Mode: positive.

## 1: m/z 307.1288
307.1290:100[precursor] 289.1176:16[C15H17N2O4+ loss of H2O] 178.0866:12[C10H12NO2+ loss of C5H7NO3] 247.1084:11 265.1191:10 219.1129:4[C12H15N2O2+ loss of C3H4O3] 202.0857:4[C12H12NO2+ loss of C3H7NO3] 244.0976:3 206.0812:3[C11H12NO3+ loss of C4H7NO2] 216.1041:3 85.0284:3[C4H5O2+] 201.1007:3 229.0976:2[C13H13N2O2+ loss of C2H6O3] 205.0940:2 174.0923:2 145.0504:2 272.0965:2 290.1146:2 198.0934:2 188.0724:2 168.0681:2[C11H8N2+•] 266.1226:2 248.1098:2 230.0827:2 140.0707:2[C7H10NO2+ loss of C8H9NO3] 243.1098:2 226.0847:1 261.1263:1
-> The ion is C15H19N2O5+. tR 2.1 min.

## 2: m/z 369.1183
207.0653:100[C11H11O4+ loss of C6H10O5] 175.0389:34[C10H7O3+ loss of C7H14O6] 351.1072:24[C17H19O8+ loss of H2O] 369.1189:22[precursor] 208.0684:17 185.1163:10[C10H17O3+ loss of C7H4O6] 147.0430:8[C9H7O2+] 324.1262:6 176.0410:5 309.0987:5 119.0466:4 179.0654:4 209.0780:4 177.0522:4 299.1151:4 81.0325:3 133.1018:3 99.0417:3 199.0305:3 173.1166:3 336.1188:3 325.1173:3 145.0285:3 149.0203:3 203.0665:2 164.1357:2 352.1141:2 159.1154:2
-> The ion is C17H21O9+. Likely class: Cinnamic acids and derivatives. tR 2.4 min.

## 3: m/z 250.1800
250.1801:100[precursor] 136.1120:40[C9H14N+ loss of C6H10O2] 166.0865:39[C9H12NO2+ loss of C6H12] 85.0284:27[C4H5O2+ loss of C11H19N] 182.1164:20[C10H16NO2+ loss of C5H8] 135.1170:18[C10H15+ loss of C5H9NO2] 107.0856:15[C8H11+ loss of C7H13NO2] 181.1101:13[C10H15NO2+•] 116.0701:10[C5H10NO2+ loss of C10H14] 93.0692:7[C7H9+ loss of C8H15NO2] 81.0691:6[C6H9+ loss of C9H15NO2] 81.0342:6[C5H5O+ loss of C10H19NO] 127.0373:5 153.0538:4 95.0857:4[C7H11+ loss of C8H13NO2] 87.0060:4 183.1222:4 147.0428:4 109.0274:4[C6H5O2+ loss of C9H19N] 114.0531:4 159.0836:4 98.9748:3 120.0786:3 115.0549:3[C9H7+ loss of C6H17NO2] 163.1101:3 131.0900:3 128.0631:3 137.1325:3[C10H17+ loss of C5H7NO2]
-> C15H24NO2+; most likely C15H23NO2 as [M+H]+. No structure assigned. Likely class: Carboxylic acids and derivatives. tR 2.5 min.

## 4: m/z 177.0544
177.0532:100[precursor] 145.0272:48[C9H5O2+ loss of CH4O] 117.0335:48[C8H5O+ loss of C2H4O2] 121.1007:13 150.0968:10 134.0630:9 150.0151:9 89.0589:8 119.0847:8 146.0320:7 118.0304:7 162.0311:6[C9H6O3+•] 135.1171:6 152.0343:6 118.8461:6 135.0645:6 115.0534:6[C9H7+ loss of CH2O3] 88.0137:5 159.1181:4 149.1308:3
-> C10H9O3+; most likely C10H8O3 as [M+H]+. No structure assigned. tR 2.4 min.

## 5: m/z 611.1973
303.0871:100 153.0183:25[C7H5O4+] 177.0549:19[C10H9O3+] 304.0889:17 129.0545:12[C6H9O3+] 85.0281:12[C4H5O2+] 465.1404:11 287.0562:8 147.0665:6 449.1451:6 345.0997:6 179.0342:6[C9H7O4+] 431.1335:6[C22H23O9+ loss of C6H12O6] 195.0280:5[C9H7O5+] 413.1244:5 263.0551:4[C13H11O6+] 207.0656:4 219.0292:3[C11H7O5+] 305.0912:3 466.1406:3 369.1007:3 245.0460:3 285.0750:2 349.1402:2
-> Hesperidin, C28H34O15, [M+H]+, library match (level 2). SMILES COc1ccc(C2CC(=O)c3c(O)cc(OC4OC(COC5OC(C)C(O)C(O)C5O)C(O)C(O)C4O)cc3O2)cc1O Could also be 7-[(2-O-alpha-L-Rhamnopyranosyl-beta-D-glucopyranosyl)oxy]-4',5-dihydroxy-3'-methoxyflavanone (COc1cc(C2CC(=O)c3c(O)cc(OC4OC(CO)C(O)C(O)C4OC4OC(C)C(O)C(O)C4O)cc3O2)ccc1O). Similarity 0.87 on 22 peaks. tR 2.2 min.

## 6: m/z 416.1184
136.0389:100[C7H6NO2+] 168.0658:98[C8H10NO3+] 416.1222:48[precursor] 127.0385:40[C6H7O3+] 145.0490:31[C6H9O4+] 85.0275:26[C4H5O2+] 159.0277:18[C6H7O5+] 109.0275:15[C6H5O2+] 97.0283:14[C5H5O2+] 87.0088:13 231.0505:13[C9H11O7+ loss of C8H11NO4] 167.1090:12 105.0181:11[C3H5O4+] 137.0412:11 81.0341:10[C5H5O+] 169.0484:8[C8H9O4+] 147.0284:8[C5H7O5+] 169.0666:8 151.1120:7[C10H15O+] 169.1217:7[C10H17O2+] 137.0260:6 210.0744:6 398.1049:6 330.1186:5[C14H20NO8+ loss of C3H2O3] 348.0717:5[C16H14NO8+ loss of CH8O3] 93.0709:5 128.0427:4 366.0806:4[C16H16NO9+ loss of CH6O2]
-> C17H22NO11+; most likely C17H21NO11 as [M+H]+. No structure assigned. tR 2.5 min.

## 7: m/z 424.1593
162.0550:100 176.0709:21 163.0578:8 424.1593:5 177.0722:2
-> Not annotated. tR 2.3 min.

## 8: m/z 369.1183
207.0655:100[C11H11O4+ loss of C6H10O5] 175.0390:51[C10H7O3+ loss of C7H14O6] 369.1177:22[precursor] 147.0444:22[C9H7O2+] 351.1044:21 144.1016:20 208.0688:13 248.0936:6 176.0425:6 119.0487:5[C8H7O+] 85.0280:5[C4H5O2+] 177.0534:5[C10H9O3+ loss of C7H12O6] 191.1480:4 145.1025:4 149.0981:4 145.0285:3 367.1633:3 367.2877:3 88.0759:3 307.1330:3 352.1138:3 145.0620:3 297.0911:3 81.0332:3 220.0985:3 350.1596:3 123.1198:3 327.1619:3
-> The ion is C17H21O9+. Likely class: Cinnamic acids and derivatives. tR 2.0 min.

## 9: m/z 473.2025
207.1383:100[C13H19O2+] 225.1484:77[C13H21O3+] 207.0656:38[C11H11O4+] 473.1999:30[precursor] 123.1162:27[C9H15+] 149.0960:26[C10H13O+] 127.0377:25 189.1280:23[C13H17O+] 471.2205:19 471.1830:19 229.0879:19 105.0176:18[C3H5O4+] 85.0271:17 209.1529:17[C13H21O2+] 95.0861:16[C7H11+] 208.1407:15 121.1007:14[C9H13+] 165.1273:14[C11H17O+] 147.1164:13[C11H15+] 123.0815:13 385.1426:11 161.1323:10[C12H17+] 177.0540:10[C10H9O3+] 369.1205:10 226.1530:10 163.1105:9[C11H15O+] 208.0703:9 159.0313:8
-> C22H33O11+; most likely C22H32O11 as [M+H]+. No structure assigned. tR 2.0 min.

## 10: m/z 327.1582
327.1596:100[precursor] 239.0706:24[C15H11O3+ loss of C5H12O] 285.1120:18[C17H17O4+ loss of C3H6] 271.0976:16 297.1122:16[C18H17O4+ loss of C2H6] 241.0499:9[C14H9O4+ loss of C6H14] 255.0631:8 253.0853:6[C16H13O3+ loss of C4H10O] 217.0504:6 259.0974:5 183.0781:5 213.0540:4[C13H9O3+ loss of C7H14O] 211.0745:4[C14H11O2+ loss of C6H12O2] 242.0574:4[C14H10O4+•] 240.0749:3 272.0962:3 227.0726:3 119.0841:3 325.1187:3 187.0780:3 225.0903:3[C15H13O2+ loss of C5H10O2] 165.0748:3 155.0893:2 197.0992:2 228.0732:2 229.0475:2 237.0895:2 298.1118:2
-> C20H23O4+; most likely C20H22O4 as [M+H]+. No structure assigned. tR 2.1 min.
Ranked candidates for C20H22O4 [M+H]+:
  29% Dentatin, C=CC(C)(C)c1c2c(c(OC)c3ccc(=O)oc13)C=CC(C)(C)O2
  17% C=CC(C)(C)c1c(OC)c2c(c3ccc(=O)oc13)OC(C)(C)C=C2
  54% other

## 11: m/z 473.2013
207.1376:100[C13H19O2+] 225.1486:71[C13H21O3+] 207.0650:65[C11H11O4+] 473.2003:45[precursor] 123.1172:33[C9H15+] 85.0285:32[C4H5O2+] 149.0947:21 226.1523:19 471.1819:18 189.1264:18[C13H17O+] 147.1146:17 208.1414:17 121.1014:17[C9H13+] 175.0389:16[C10H7O3+] 127.0374:14 123.0805:14[C8H11O+] 229.0854:13[C14H13O3+] 177.0541:12[C10H9O3+] 147.0422:11 109.0265:11 209.1507:11 231.0511:10 249.0594:10[C9H13O8+] 227.1622:9 105.0195:9 124.1217:9 385.1519:9 135.1147:8
-> C22H33O11+; most likely C22H32O11 as [M+H]+. No structure assigned. tR 2.1 min.

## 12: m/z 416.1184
168.0656:100[C8H10NO3+] 136.0391:94[C7H6NO2+] 416.1186:79[precursor] 127.0397:39[C6H7O3+] 145.0499:24[C6H9O4+] 85.0281:19[C4H5O2+] 97.0278:13[C5H5O2+] 105.0180:13[C3H5O4+] 159.0300:12 231.0506:12 109.0278:11[C6H5O2+] 167.1051:9 169.0523:9 169.0703:7 210.0757:7[C10H12NO4+] 81.0334:7[C5H5O+] 330.1236:6 366.0817:6[C16H16NO9+ loss of CH6O2] 87.0079:6[C3H3O3+] 329.1240:6 137.0429:6 129.0165:5 380.1015:4 178.0522:4 249.0625:4 99.0437:4[C5H7O2+] 169.1193:4 348.0702:4
-> C17H22NO11+; most likely C17H21NO11 as [M+H]+. No structure assigned. tR 2.5 min.

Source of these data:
Source: Citrus sinensis
MS platform: maXis 4G
Preparation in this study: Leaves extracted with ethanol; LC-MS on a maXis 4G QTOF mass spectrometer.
Material: leaf
Method: maXis 4G LC-MS
Extract: ethanol
Dataset: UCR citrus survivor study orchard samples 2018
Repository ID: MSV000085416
